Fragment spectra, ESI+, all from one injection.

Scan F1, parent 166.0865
- 166.086/100 precursor
- 148.077/2
- 124.076/56 C7H10NO+ loss of C2H2O
- 120.081/25 C8H10N+ loss of CH2O2
- 109.052/2
- 107.049/33 C7H7O+ loss of C2H5NO
Annotation?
Ion formula C9H12NO2+; adduct and structure open. Retention 1.8 min.

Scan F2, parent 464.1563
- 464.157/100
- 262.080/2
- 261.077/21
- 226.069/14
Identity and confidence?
Unknown. Retention 0.9 min.

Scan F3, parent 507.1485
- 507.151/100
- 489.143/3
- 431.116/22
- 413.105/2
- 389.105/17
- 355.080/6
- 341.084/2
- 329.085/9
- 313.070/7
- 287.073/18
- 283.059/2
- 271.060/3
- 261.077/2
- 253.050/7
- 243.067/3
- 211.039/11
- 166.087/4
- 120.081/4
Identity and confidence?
No confident match or formula. Retention 0.9 min.

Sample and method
Organism: Mus musculus
Mass spectrometer: Q Exactive
Preparation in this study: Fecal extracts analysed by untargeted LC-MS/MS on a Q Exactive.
Study design: Fecal metabolomics of mice on normal chow or high-fat diet, given a bile salt hydrolase (BSH) treatment, an inactive BSH control, or a vehicle. The design tests how BSH activity and diet change the fecal metabolome.
Medium: normal chow diet
Material: feces
Treatment: BSH active (BSH+)
Data set: BSH diet mouse fecal QE
Keywords: bile, bile salt hydrolase, diet, fecal
